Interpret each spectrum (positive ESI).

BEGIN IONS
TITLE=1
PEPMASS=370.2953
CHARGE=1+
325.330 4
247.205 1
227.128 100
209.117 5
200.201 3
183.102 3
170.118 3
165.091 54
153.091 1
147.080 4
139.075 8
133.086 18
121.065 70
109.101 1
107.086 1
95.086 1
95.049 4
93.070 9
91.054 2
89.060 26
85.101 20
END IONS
Likely formula C21H36O4 ([M+NH4]+, ion C21H40NO4+). Class: Phenol ethers. Estimated probability 0.99. Observed at 10.8 min.
Assigned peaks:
- 85.101 = C6H13+
- 93.070 = C7H9+
- 95.049 = C6H7O+
- 121.065 = C8H9O+
- 139.075 = C8H11O2+
- 165.091 = C10H13O2+
- 227.128 = C12H19O4+
Ranked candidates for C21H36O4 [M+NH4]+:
- CCCCCCC(C)(C)c1ccc(OCCOCCOCCO)cc1: 0.29
- other: 0.71

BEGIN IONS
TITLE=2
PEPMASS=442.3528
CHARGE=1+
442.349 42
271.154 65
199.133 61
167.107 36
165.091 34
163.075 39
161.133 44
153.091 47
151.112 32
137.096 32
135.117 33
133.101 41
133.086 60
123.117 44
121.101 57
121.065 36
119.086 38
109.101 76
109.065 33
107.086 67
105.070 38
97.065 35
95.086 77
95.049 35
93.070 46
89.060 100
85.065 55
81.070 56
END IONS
Composition C25H48NO5+; not identified further. Estimated probability 0.97. Observed at 10.8 min.
Assigned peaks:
- 81.070 = C6H9+
- 85.065 = C5H9O+
- 93.070 = C7H9+
- 95.049 = C6H7O+
- 95.086 = C7H11+
- 97.065 = C6H9O+
- 105.070 = C8H9+
- 107.086 = C8H11+
- 109.065 = C7H9O+
- 109.101 = C8H13+
- 119.086 = C9H11+
- 121.065 = C8H9O+
- 121.101 = C9H13+
- 123.117 = C9H15+
- 133.101 = C10H13+
- 135.117 = C10H15+
- 137.096 = C9H13O+
- 151.112 = C10H15O+
- 153.091 = C9H13O2+
- 161.133 = C12H17+
- 163.075 = C10H11O2+
- 165.091 = C10H13O2+
- 167.107 = C10H15O2+
- 199.133 = C11H19O3+
- 271.154 = C14H23O5+
- 442.349 = C25H48NO5+ precursor

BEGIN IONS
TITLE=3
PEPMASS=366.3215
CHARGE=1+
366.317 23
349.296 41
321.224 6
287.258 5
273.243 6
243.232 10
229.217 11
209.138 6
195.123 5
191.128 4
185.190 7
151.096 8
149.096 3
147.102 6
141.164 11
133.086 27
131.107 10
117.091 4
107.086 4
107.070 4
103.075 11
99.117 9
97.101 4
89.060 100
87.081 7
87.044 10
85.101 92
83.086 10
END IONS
Likely formula C19H40O5 ([M+NH4]+, ion C19H44NO5+). Class: Organooxygen compounds. Estimated probability 0.99. Observed at 10.9 min.
Assigned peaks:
- 83.086 = C6H11+
- 85.101 = C6H13+
- 87.044 = C4H7O2+
- 87.081 = C5H11O+
- 99.117 = C7H15+
- 103.075 = C5H11O2+
- 107.070 = C4H11O3+
- 107.086 = C8H11+
- 131.107 = C7H15O2+
- 141.164 = C10H21+
- 147.102 = C7H15O3+
- 151.096 = C6H15O4+
- 185.190 = C12H25O+
- 195.123 = C8H19O5+
- 209.138 = C9H21O5+
- 273.243 = C16H33O3+
- 287.258 = C17H35O3+
- 349.296 = C19H41O5+
- 366.317 = C19H44NO5+ precursor

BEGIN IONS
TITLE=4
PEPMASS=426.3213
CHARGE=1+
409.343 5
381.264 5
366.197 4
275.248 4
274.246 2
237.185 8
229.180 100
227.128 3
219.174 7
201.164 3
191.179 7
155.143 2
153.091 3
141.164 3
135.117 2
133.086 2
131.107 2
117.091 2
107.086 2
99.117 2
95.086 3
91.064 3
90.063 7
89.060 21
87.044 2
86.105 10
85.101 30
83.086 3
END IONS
Likely formula C24H40O5 ([M+NH4]+, ion C24H44NO5+). Estimated probability 0.95. Observed at 10.9 min.
Assigned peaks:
- 85.101 = C6H13+
- 191.179 = C14H23+
- 219.174 = C15H23O+
- 229.180 = C13H25O3+
- 237.185 = C15H25O2+
- 381.264 = C22H37O5+

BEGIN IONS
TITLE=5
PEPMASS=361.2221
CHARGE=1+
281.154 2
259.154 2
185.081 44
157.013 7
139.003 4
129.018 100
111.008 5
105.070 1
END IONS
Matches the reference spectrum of Tributyl citrate. Formula C18H32O7, ion [M+H]+, structure CCCCOC(=O)CC(O)(CC(=O)OCCCC)C(=O)OCCCC. (Organic acids and derivatives / Carboxylic acids and derivatives). Observed at 10.9 min.
Assigned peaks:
- 111.008 = C5H3O3+
- 129.018 = C5H5O4+
- 157.013 = C6H5O5+
- 185.081 = C9H13O4+

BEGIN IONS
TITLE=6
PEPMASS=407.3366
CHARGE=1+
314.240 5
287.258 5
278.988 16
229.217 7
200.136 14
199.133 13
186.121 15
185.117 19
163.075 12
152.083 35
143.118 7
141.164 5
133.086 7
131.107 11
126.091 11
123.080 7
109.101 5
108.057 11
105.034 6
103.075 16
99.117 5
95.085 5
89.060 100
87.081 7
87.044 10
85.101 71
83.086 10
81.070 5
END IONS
Likely formula C22H46O6 ([M+H]+, ion C22H47O6+). Class: Organooxygen compounds. Estimated probability 0.92. Observed at 10.9 min.
Assigned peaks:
- 81.070 = C6H9+
- 83.086 = C6H11+
- 85.101 = C6H13+
- 87.044 = C4H7O2+
- 87.081 = C5H11O+
- 95.085 = C7H11+
- 99.117 = C7H15+
- 103.075 = C5H11O2+
- 105.034 = C7H5O+
- 108.057 = C7H8O+•
- 109.101 = C8H13+
- 123.080 = C8H11O+
- 131.107 = C7H15O2+
- 141.164 = C10H21+
- 152.083 = C9H12O2+•
- 185.117 = C10H17O3+
- 199.133 = C11H19O3+
- 229.217 = C14H29O2+
- 287.258 = C17H35O3+

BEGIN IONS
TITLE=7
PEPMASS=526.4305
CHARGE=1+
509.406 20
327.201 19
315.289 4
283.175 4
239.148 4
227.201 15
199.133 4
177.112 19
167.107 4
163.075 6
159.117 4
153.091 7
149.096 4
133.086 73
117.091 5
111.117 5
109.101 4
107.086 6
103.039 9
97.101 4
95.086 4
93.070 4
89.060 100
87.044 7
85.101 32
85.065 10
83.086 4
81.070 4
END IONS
Likely formula C27H56O8 ([M+NH4]+, ion C27H60NO8+). Class: Organooxygen compounds. Estimated probability 0.92. Observed at 10.9 min.
Assigned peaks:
- 83.086 = C6H11+
- 85.065 = C5H9O+
- 85.101 = C6H13+
- 87.044 = C4H7O2+
- 93.070 = C7H9+
- 97.101 = C7H13+
- 103.039 = C4H7O3+
- 107.086 = C8H11+
- 111.117 = C8H15+
- 117.091 = C6H13O2+
- 153.091 = C9H13O2+
- 159.117 = C12H15+
- 163.075 = C10H11O2+
- 227.201 = C14H27O2+
- 239.148 = C10H23O6+
- 327.201 = C14H31O8+
- 509.406 = C27H57O8+
Ranked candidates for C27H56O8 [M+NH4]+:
- CCCCCCCCCCCCCOCCOCCOCCOCCOCCOCCOCCO: 0.19
- CCCCCCCCCCCC(C)OCCOCCOCCOCCOCCOCCOCCO (in silico): 0.10
- other: 0.71

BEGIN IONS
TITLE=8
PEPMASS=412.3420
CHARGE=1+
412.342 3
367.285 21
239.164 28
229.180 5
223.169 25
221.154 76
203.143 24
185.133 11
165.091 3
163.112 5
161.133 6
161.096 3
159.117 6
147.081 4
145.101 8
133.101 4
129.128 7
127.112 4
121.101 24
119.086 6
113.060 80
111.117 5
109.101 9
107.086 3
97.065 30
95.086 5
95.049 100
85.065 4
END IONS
Composition C24H46NO4+; not identified further. Estimated probability 0.92. Observed at 10.9 min.
Assigned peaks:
- 95.049 = C6H7O+
- 95.086 = C7H11+
- 97.065 = C6H9O+
- 109.101 = C8H13+
- 111.117 = C8H15+
- 113.060 = C6H9O2+
- 119.086 = C9H11+
- 121.101 = C9H13+
- 129.128 = C8H17O+
- 145.101 = C11H13+
- 159.117 = C12H15+
- 161.133 = C12H17+
- 163.112 = C11H15O+
- 185.133 = C14H17+
- 203.143 = C14H19O+
- 221.154 = C14H21O2+
- 223.169 = C14H23O2+
- 229.180 = C13H25O3+
- 239.164 = C14H23O3+
- 367.285 = C22H39O4+
- 412.342 = C24H46NO4+ precursor

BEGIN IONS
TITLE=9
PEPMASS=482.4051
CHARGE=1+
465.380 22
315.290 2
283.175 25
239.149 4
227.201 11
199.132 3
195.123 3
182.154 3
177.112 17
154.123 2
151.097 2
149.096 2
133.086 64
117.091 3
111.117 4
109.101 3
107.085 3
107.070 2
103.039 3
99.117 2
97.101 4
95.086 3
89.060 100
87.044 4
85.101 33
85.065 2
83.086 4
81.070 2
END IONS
Likely formula C25H52O7 ([M+NH4]+, ion C25H56NO7+). Class: Organooxygen compounds. Estimated probability 0.97. Observed at 10.9 min.
Assigned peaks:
- 83.086 = C6H11+
- 85.101 = C6H13+
- 87.044 = C4H7O2+
- 227.201 = C14H27O2+
- 283.175 = C12H27O7+
- 465.380 = C25H53O7+
Ranked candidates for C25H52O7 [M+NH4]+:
- CCCCCCCCCCCCCOCCOCCOCCOCCOCCOCCO: 0.30
- CC(C)CCCCCCCCCCOCCOCCOCCOCCOCCOCCO: 0.09
- other: 0.61

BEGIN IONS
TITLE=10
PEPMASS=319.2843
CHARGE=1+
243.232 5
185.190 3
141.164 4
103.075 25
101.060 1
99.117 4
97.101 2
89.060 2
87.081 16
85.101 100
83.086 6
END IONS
Composition C18H39O4+; not identified further. Class: Organooxygen compounds. Estimated probability 1.00. Observed at 10.9 min.
Assigned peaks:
- 83.086 = C6H11+
- 85.101 = C6H13+
- 87.081 = C5H11O+
- 99.117 = C7H15+
- 103.075 = C5H11O2+
- 243.232 = C15H31O2+

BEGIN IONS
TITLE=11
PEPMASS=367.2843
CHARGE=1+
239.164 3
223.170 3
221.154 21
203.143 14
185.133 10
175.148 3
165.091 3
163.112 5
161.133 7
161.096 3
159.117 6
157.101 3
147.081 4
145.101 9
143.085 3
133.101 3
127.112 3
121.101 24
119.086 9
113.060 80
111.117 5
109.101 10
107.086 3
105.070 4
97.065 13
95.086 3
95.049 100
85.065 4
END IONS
Composition C22H39O4+; not identified further. Estimated probability 0.95. Observed at 10.9 min.
Assigned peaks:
- 95.049 = C6H7O+
- 97.065 = C6H9O+
- 105.070 = C8H9+
- 109.101 = C8H13+
- 111.117 = C8H15+
- 113.060 = C6H9O2+
- 119.086 = C9H11+
- 121.101 = C9H13+
- 145.101 = C11H13+
- 159.117 = C12H15+
- 161.133 = C12H17+
- 163.112 = C11H15O+
- 185.133 = C14H17+
- 221.154 = C14H21O2+

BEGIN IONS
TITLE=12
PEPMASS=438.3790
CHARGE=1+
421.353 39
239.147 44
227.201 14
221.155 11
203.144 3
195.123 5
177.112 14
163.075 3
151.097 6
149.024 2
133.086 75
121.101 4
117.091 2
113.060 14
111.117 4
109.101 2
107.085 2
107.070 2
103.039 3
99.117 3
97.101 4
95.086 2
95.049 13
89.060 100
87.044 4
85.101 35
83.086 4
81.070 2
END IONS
Likely formula C23H48O6 ([M+NH4]+, ion C23H52NO6+). Class: Organooxygen compounds. Estimated probability 0.96. Observed at 11.0 min.
Assigned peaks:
- 85.101 = C6H13+
- 95.049 = C6H7O+
- 113.060 = C6H9O2+
- 121.101 = C9H13+
- 151.097 = C6H15O4+
- 195.123 = C8H19O5+
- 221.155 = C14H21O2+
- 227.201 = C14H27O2+
- 421.353 = C23H49O6+
Ranked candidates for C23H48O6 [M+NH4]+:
- 2-[2-[2-[2-(2-tridecoxyethoxy)ethoxy]ethoxy]ethoxy]ethanol, CCCCCCCCCCCCCOCCOCCOCCOCCOCCO: 0.30
- other: 0.70

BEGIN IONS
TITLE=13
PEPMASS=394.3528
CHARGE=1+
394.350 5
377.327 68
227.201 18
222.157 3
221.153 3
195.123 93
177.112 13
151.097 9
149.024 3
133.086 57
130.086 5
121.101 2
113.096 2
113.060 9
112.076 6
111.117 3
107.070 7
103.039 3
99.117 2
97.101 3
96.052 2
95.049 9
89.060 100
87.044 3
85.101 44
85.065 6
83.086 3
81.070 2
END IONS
Likely formula C21H44O5 ([M+NH4]+, ion C21H48NO5+). Class: Organooxygen compounds. Estimated probability 0.97. Observed at 11.0 min.
Assigned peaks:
- 85.065 = C5H9O+
- 85.101 = C6H13+
- 95.049 = C6H7O+
- 107.070 = C4H11O3+
- 113.060 = C6H9O2+
- 151.097 = C6H15O4+
- 195.123 = C8H19O5+
- 377.327 = C21H45O5+
- 394.350 = C21H48NO5+ precursor
Ranked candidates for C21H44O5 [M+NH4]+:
- 2-[2-[2-(2-tridecoxyethoxy)ethoxy]ethoxy]ethanol, CCCCCCCCCCCCCOCCOCCOCCOCCO: 0.39
- 2-[2-[2-[2-(11-methyldodecoxy)ethoxy]ethoxy]ethoxy]ethanol, CC(C)CCCCCCCCCCOCCOCCOCCOCCO: 0.11
- CCCCCCCCCC(C)CCOCCOCCOCCOCCO (in silico): 0.03
- other: 0.47

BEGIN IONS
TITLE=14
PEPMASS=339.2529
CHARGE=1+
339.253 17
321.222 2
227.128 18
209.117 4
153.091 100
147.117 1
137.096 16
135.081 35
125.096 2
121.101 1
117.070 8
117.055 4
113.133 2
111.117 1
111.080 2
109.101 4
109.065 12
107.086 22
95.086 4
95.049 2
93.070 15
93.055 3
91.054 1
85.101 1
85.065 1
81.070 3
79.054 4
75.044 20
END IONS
Likely formula C20H34O4 ([M+H]+, ion C20H35O4+). Estimated probability 0.75. Observed at 11.0 min.
Assigned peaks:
- 75.044 = C3H7O2+
- 93.070 = C7H9+
- 107.086 = C8H11+
- 109.065 = C7H9O+
- 117.070 = C9H9+
- 135.081 = C9H11O+
- 137.096 = C9H13O+
- 153.091 = C9H13O2+
- 209.117 = C12H17O3+
- 227.128 = C12H19O4+
- 339.253 = C20H35O4+ precursor

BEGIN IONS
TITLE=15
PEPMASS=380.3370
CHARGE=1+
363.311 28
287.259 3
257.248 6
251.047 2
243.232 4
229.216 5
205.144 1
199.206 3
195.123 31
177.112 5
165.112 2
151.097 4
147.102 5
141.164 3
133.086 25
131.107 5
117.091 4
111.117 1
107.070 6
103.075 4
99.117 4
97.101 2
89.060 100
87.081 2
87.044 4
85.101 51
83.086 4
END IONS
3,6,9,12-Tetraoxatetracosan-1-ol, CCCCCCCCCCCCOCCOCCOCCOCCO or a close isomer (C20H42O5, [M+NH4]+). Class: Organooxygen compounds. Estimated probability 0.90. Observed at 11.0 min.
Assigned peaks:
- 85.101 = C6H13+
- 107.070 = C4H11O3+
- 131.107 = C7H15O2+
- 147.102 = C7H15O3+
- 151.097 = C6H15O4+
- 195.123 = C8H19O5+
- 363.311 = C20H43O5+
Ranked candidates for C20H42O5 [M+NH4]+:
- 3,6,9,12-Tetraoxatetracosan-1-ol, CCCCCCCCCCCCOCCOCCOCCOCCO: 0.32
- CCCCCCCCCCOCCOCCOCC(C)OCC(C)O (in silico): 0.07
- other: 0.61

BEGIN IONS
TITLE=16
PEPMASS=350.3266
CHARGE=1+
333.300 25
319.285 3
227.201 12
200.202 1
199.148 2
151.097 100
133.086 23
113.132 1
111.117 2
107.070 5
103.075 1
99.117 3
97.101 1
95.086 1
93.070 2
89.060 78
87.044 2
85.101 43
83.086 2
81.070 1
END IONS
Likely formula C19H40O4 ([M+NH4]+, ion C19H44NO4+). Class: Organooxygen compounds. Estimated probability 0.93. Observed at 11.0 min.
Assigned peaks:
- 85.101 = C6H13+
- 107.070 = C4H11O3+
- 151.097 = C6H15O4+
- 333.300 = C19H41O4+
Ranked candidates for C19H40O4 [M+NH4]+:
- 2-[2-(2-tridecoxyethoxy)ethoxy]ethanol, CCCCCCCCCCCCCOCCOCCOCCO: 0.46
- 2-[2-[2-(11-methyldodecoxy)ethoxy]ethoxy]ethanol, CC(C)CCCCCCCCCCOCCOCCOCCO: 0.05
- CCCCCCCCCCCCOCCCOCCOCCO (in silico): 0.03
- other: 0.46

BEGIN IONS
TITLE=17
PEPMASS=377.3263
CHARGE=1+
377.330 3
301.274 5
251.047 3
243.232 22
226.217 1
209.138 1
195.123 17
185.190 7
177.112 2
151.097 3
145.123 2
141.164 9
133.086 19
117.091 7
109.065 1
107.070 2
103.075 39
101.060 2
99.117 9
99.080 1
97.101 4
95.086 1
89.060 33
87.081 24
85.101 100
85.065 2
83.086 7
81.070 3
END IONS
Likely formula C21H44O5 ([M+H]+, ion C21H45O5+). Class: Organooxygen compounds. Estimated probability 0.95. Observed at 11.1 min.
Assigned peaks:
- 83.086 = C6H11+
- 85.101 = C6H13+
- 87.081 = C5H11O+
- 99.117 = C7H15+
- 103.075 = C5H11O2+
- 117.091 = C6H13O2+
- 141.164 = C10H21+
- 185.190 = C12H25O+
- 195.123 = C8H19O5+
- 243.232 = C15H31O2+
- 301.274 = C18H37O3+
- 377.330 = C21H45O5+ precursor

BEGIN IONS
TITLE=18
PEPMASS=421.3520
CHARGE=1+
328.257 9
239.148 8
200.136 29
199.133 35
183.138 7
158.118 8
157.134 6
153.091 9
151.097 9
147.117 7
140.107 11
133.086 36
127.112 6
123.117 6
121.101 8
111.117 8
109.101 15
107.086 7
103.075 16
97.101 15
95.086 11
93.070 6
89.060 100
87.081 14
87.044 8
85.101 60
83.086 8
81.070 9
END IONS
Likely formula C23H48O6 ([M+H]+, ion C23H49O6+). Class: Organooxygen compounds. Estimated probability 0.91. Observed at 11.2 min.
Assigned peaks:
- 81.070 = C6H9+
- 83.086 = C6H11+
- 85.101 = C6H13+
- 87.044 = C4H7O2+
- 87.081 = C5H11O+
- 93.070 = C7H9+
- 95.086 = C7H11+
- 97.101 = C7H13+
- 103.075 = C5H11O2+
- 107.086 = C8H11+
- 109.101 = C8H13+
- 111.117 = C8H15+
- 121.101 = C9H13+
- 123.117 = C9H15+
- 127.112 = C8H15O+
- 147.117 = C11H15+
- 151.097 = C6H15O4+
- 153.091 = C9H13O2+
- 183.138 = C11H19O2+
- 199.133 = C11H19O3+
- 239.148 = C10H23O6+

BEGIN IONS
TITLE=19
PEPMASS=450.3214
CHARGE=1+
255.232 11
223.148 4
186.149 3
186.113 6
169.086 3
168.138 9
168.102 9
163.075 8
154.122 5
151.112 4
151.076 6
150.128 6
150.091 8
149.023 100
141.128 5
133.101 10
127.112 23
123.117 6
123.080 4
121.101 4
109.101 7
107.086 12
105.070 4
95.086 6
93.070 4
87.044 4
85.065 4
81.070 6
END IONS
Composition C26H44NO5+; not identified further. Estimated probability 1.00. Observed at 11.2 min.
Assigned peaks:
- 81.070 = C6H9+
- 87.044 = C4H7O2+
- 93.070 = C7H9+
- 95.086 = C7H11+
- 105.070 = C8H9+
- 107.086 = C8H11+
- 109.101 = C8H13+
- 123.117 = C9H15+
- 127.112 = C8H15O+
- 133.101 = C10H13+
- 141.128 = C9H17O+
- 149.023 = C8H5O3+
- 150.091 = C9H12NO+
- 150.128 = C10H16N+
- 151.076 = C9H11O2+
- 151.112 = C10H15O+
- 154.122 = C9H16NO+
- 163.075 = C10H11O2+
- 168.102 = C9H14NO2+
- 168.138 = C10H18NO+
- 186.113 = C9H16NO3+
- 223.148 = C17H19+
- 255.232 = C16H31O2+

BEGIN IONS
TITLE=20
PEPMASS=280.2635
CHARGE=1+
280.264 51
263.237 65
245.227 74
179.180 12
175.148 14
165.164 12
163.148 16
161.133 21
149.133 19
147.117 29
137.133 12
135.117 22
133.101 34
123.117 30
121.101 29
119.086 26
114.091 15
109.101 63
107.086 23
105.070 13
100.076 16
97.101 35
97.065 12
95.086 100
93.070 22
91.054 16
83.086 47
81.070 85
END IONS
Composition C18H34NO+; not identified further. Class: Fatty Acyls. Estimated probability 0.99. Observed at 11.2 min.
Assigned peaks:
- 81.070 = C6H9+
- 83.086 = C6H11+
- 91.054 = C7H7+
- 93.070 = C7H9+
- 95.086 = C7H11+
- 97.065 = C6H9O+
- 97.101 = C7H13+
- 100.076 = C5H10NO+
- 105.070 = C8H9+
- 107.086 = C8H11+
- 109.101 = C8H13+
- 114.091 = C6H12NO+
- 119.086 = C9H11+
- 121.101 = C9H13+
- 123.117 = C9H15+
- 133.101 = C10H13+
- 135.117 = C10H15+
- 137.133 = C10H17+
- 147.117 = C11H15+
- 149.133 = C11H17+
- 163.148 = C12H19+
- 165.164 = C12H21+
- 179.180 = C13H23+
- 245.227 = C18H29+
- 263.237 = C18H31O+
- 280.264 = C18H34NO+ precursor

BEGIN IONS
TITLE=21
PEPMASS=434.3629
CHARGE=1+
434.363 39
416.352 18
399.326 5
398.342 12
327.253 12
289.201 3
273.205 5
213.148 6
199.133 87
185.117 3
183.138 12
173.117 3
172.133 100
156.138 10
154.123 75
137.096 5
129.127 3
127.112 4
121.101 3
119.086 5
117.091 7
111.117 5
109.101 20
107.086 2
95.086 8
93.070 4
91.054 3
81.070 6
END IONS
Composition C27H48NO3+; not identified further. Estimated probability 0.98. Observed at 11.2 min.
Assigned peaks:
- 81.070 = C6H9+
- 93.070 = C7H9+
- 95.086 = C7H11+
- 109.101 = C8H13+
- 111.117 = C8H15+
- 117.091 = C6H13O2+
- 119.086 = C9H11+
- 137.096 = C9H13O+
- 154.123 = C9H16NO+
- 156.138 = C9H18NO+
- 172.133 = C9H18NO2+
- 183.138 = C11H19O2+
- 199.133 = C11H19O3+
- 213.148 = C12H21O3+
- 398.342 = C27H44NO+
- 399.326 = C27H43O2+
- 416.352 = C27H46NO2+
- 434.363 = C27H48NO3+ precursor

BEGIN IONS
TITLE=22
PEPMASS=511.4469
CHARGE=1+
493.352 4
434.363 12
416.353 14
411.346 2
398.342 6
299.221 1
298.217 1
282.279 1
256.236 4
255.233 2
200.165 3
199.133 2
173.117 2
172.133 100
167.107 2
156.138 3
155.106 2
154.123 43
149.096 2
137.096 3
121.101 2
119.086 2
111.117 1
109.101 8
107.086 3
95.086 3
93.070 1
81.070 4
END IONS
Composition C30H59N2O4+; not identified further. Estimated probability 0.91. Observed at 11.2 min.
Assigned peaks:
- 81.070 = C6H9+
- 109.101 = C8H13+
- 154.123 = C9H16NO+
- 172.133 = C9H18NO2+
- 398.342 = C27H44NO+
- 416.353 = C27H46NO2+
- 434.363 = C27H48NO3+

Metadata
Source given for the study: environmental samples
Instrument: Q Exactive
Study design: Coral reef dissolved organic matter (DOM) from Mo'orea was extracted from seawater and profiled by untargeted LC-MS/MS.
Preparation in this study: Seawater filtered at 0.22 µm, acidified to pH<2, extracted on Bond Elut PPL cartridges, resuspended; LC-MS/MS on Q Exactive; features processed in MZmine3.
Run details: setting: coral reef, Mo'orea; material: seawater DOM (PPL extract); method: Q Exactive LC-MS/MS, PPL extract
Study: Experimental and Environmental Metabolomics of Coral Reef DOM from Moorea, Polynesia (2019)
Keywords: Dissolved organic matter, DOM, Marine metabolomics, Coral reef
